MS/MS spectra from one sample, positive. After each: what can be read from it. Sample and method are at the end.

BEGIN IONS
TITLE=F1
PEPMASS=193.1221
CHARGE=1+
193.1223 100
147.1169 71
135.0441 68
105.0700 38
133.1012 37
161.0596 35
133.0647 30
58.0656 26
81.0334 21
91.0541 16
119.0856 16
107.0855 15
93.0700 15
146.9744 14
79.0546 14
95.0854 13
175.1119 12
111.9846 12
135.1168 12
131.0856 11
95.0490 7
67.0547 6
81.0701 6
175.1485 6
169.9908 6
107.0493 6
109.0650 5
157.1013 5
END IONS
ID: Ion formula C12H17O2+; adduct and structure open. Estimated probability 1.00. tR 5.6 min.

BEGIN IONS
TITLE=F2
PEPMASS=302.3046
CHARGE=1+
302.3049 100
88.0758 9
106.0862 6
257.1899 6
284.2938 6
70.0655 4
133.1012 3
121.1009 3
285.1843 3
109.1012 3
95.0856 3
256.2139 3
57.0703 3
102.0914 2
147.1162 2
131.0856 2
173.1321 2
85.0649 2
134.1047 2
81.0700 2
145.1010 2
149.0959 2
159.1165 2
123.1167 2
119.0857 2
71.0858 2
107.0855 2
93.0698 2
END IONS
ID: Ion formula C18H40NO2+; adduct and structure open. Estimated probability 1.00. tR 5.6 min.

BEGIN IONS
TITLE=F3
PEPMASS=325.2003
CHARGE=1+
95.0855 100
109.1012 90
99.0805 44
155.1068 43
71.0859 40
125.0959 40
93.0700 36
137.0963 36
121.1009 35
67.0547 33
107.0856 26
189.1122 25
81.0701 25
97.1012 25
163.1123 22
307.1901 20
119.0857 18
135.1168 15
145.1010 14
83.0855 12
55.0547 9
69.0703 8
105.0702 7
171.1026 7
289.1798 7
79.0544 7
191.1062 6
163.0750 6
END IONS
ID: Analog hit: FA 18:3;O2 | [M+H-H2O]+ | delta +31.9898 | +O2. Ion formula C18H29O5+. The scaffold is a hypothesis. tR 5.6 min.

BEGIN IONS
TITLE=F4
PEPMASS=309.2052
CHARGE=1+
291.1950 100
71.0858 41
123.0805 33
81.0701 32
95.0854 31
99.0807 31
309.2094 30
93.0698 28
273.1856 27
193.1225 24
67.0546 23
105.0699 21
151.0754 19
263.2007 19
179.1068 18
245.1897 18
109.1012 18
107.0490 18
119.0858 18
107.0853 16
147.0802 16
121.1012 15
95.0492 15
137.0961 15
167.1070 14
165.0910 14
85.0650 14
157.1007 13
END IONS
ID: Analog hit: FA 18:2;O3 | [M+H-2H2O]+ | delta +15.9949 | +O. Ion formula C18H29O4+. Most simply an extra oxygen (hydroxylated or oxidized form), position undetermined. Treat the relationship as a lead only. tR 5.6 min.

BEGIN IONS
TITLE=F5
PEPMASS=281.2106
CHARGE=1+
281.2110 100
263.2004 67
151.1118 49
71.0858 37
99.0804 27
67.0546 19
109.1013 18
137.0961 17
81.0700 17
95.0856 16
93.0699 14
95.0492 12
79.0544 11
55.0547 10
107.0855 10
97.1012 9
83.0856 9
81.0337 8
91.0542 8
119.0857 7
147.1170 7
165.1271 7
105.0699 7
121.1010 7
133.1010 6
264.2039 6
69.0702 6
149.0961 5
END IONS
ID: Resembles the [M+H-2H2O]+ spectrum of FA 18:2;O3 (m/z 293.2111); the precursor differs by -C. That gives C17H29O3+. The formula is firmer than the structure. tR 5.7 min.

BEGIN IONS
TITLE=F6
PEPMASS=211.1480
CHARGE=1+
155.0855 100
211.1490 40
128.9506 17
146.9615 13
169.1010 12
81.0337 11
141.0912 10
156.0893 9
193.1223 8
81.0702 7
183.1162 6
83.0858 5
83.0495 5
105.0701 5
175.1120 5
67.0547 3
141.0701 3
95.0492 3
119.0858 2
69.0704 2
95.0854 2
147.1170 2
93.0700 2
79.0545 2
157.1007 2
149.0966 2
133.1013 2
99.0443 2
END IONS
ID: Ion formula C16H19+; adduct and structure open. Estimated probability 0.98. tR 5.7 min.

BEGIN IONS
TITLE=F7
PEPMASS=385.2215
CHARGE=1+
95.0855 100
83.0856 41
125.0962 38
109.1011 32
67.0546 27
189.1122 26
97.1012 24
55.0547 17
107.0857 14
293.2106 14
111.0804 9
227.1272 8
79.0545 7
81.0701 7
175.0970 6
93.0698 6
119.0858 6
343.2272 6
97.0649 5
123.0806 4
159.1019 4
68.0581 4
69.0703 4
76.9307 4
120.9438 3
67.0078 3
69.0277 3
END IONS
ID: Level 4: C20H33O7+. tR 5.7 min.

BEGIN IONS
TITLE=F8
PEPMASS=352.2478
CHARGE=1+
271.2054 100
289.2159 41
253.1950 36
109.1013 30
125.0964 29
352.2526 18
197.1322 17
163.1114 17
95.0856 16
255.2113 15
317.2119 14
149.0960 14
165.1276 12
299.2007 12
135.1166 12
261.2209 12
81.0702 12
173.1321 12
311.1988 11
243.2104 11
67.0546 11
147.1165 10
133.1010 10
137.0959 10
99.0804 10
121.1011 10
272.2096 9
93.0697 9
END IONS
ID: Ion formula C20H34NO4+; adduct and structure open. Estimated probability 1.00. tR 5.8 min.

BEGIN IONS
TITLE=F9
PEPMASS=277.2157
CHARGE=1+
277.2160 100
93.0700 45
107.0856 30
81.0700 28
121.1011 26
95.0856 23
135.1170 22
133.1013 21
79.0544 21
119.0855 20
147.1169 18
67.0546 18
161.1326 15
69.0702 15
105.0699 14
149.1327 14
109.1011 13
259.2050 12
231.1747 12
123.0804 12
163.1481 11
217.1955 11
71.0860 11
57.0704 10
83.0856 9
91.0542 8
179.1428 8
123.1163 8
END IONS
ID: Ion formula C18H29O2+; adduct and structure open. Estimated probability 1.00. tR 5.8 min.

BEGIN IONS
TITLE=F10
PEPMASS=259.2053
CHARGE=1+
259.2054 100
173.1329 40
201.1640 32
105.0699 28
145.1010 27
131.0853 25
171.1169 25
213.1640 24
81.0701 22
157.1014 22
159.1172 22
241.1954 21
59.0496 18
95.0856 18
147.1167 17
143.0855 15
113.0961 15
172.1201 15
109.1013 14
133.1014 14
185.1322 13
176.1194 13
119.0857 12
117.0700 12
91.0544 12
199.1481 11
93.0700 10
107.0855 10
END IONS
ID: Ion formula C18H27O+; adduct and structure open. Estimated probability 1.00. tR 5.8 min.

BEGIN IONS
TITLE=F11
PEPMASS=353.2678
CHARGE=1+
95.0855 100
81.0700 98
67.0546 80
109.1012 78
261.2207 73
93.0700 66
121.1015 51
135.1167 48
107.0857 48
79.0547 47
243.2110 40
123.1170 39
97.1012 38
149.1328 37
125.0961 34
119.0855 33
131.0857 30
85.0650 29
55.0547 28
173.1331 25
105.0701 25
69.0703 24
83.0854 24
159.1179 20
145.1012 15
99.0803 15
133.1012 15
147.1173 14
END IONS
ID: Lipid MG 18:3 (C21H36O4, [M+H]+); chains and positions are not fixed. Estimated probability 0.92. tR 5.9 min.

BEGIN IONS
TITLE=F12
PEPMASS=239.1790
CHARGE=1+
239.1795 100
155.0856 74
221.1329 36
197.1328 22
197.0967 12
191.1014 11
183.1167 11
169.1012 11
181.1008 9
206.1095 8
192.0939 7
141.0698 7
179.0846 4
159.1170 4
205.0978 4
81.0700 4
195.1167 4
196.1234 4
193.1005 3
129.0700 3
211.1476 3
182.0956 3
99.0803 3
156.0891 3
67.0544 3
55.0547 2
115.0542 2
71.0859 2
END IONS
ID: Ion formula C18H23+; adduct and structure open. Estimated probability 0.99. tR 5.9 min.

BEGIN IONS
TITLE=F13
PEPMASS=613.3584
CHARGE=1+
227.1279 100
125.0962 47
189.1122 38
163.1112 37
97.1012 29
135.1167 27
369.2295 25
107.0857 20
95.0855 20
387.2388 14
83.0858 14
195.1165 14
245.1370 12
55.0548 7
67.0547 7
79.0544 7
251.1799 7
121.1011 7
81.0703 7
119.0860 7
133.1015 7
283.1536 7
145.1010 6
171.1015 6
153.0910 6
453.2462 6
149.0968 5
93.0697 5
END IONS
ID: Ion C32H53O11+, likely [M+H]+ of C32H52O11; structure open. Estimated probability 0.91. tR 5.9 min.

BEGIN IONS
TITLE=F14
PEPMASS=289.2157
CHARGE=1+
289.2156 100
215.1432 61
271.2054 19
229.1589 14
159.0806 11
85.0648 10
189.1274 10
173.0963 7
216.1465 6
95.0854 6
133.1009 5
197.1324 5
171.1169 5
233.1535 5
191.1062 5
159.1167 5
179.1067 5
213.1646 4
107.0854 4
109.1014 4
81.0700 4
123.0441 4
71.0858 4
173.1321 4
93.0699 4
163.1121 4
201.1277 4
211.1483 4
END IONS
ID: Ion formula C19H29O2+; adduct and structure open. Estimated probability 1.00. tR 5.9 min.

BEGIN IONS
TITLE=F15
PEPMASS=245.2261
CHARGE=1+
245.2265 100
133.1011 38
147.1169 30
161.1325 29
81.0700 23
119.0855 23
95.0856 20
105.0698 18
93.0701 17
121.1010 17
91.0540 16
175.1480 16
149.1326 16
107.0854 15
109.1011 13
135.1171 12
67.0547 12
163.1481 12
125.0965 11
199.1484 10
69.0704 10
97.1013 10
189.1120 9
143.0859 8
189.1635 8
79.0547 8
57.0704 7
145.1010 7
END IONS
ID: Ion formula C18H29+; adduct and structure open. Estimated probability 1.00. tR 6.0 min.

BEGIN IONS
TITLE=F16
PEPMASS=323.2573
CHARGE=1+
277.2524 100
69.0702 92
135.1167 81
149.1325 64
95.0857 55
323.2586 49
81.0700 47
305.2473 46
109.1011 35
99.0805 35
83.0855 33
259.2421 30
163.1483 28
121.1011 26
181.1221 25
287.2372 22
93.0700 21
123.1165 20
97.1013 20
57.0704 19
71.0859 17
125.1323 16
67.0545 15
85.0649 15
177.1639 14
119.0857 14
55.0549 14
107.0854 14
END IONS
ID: Ion C20H35O3+, likely [M+H]+ of C20H34O3; structure open. Likely class: Prenol lipids. Estimated probability 0.87. tR 6.0 min.
Structure candidates for C20H34O3 [M+H]+, most likely first: Imbricatolic Acid, C=C1CCC2C(C)(C(=O)O)CCCC2(C)C1CCC(C)CCO 13%; other 87%

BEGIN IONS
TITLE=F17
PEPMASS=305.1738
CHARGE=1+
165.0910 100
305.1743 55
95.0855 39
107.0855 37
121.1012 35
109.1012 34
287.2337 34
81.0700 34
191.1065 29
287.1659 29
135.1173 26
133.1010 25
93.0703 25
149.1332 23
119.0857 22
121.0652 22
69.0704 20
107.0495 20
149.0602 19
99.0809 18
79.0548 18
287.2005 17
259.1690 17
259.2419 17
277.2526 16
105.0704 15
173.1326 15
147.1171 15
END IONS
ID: Ion formula C18H25O4+; adduct and structure open. Estimated probability 0.98. tR 6.0 min.

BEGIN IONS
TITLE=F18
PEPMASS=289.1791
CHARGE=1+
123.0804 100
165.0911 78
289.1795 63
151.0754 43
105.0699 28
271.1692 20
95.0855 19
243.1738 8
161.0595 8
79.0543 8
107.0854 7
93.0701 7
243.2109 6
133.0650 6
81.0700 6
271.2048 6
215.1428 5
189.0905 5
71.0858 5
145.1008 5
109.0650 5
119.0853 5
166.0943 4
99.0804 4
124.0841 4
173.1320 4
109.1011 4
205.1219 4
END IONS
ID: Ion formula C18H25O3+; adduct and structure open. Estimated probability 0.99. tR 6.0 min.

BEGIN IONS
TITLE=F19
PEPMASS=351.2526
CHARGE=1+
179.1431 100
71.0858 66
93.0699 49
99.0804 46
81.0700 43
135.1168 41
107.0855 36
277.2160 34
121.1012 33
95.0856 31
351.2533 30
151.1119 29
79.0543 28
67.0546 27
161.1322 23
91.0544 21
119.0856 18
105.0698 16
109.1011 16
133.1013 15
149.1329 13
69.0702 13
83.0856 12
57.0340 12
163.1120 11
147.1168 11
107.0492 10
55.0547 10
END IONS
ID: Ion formula C21H35O4+; adduct and structure open. Estimated probability 1.00. tR 6.0 min.

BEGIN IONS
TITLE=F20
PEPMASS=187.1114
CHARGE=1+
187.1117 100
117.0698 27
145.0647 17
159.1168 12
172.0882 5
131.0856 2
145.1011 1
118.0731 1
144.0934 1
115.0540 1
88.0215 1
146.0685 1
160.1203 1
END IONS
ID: Ion formula C13H15O+; adduct and structure open. Estimated probability 1.00. tR 6.1 min.

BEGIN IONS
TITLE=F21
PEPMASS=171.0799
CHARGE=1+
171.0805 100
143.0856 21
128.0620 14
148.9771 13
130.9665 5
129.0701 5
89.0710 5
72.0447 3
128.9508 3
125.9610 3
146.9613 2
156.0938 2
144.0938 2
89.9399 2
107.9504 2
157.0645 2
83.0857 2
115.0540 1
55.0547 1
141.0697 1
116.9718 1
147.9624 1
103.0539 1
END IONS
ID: Ion formula C12H11O+; adduct and structure open. Estimated probability 1.00. tR 6.1 min.

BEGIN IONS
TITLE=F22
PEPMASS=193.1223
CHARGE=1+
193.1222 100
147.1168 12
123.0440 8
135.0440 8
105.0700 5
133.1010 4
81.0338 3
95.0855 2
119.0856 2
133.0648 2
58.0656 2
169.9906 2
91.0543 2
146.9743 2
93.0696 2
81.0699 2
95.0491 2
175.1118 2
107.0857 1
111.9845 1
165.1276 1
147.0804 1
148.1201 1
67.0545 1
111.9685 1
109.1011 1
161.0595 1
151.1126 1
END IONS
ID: Ion formula C12H17O2+; adduct and structure open. Estimated probability 1.00. tR 6.2 min.

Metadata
Acquired on: Q Exactive
Preparation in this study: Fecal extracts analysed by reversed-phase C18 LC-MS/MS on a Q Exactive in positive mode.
Run type: medium control
Dataset: ONR Primary - Rat - fecal
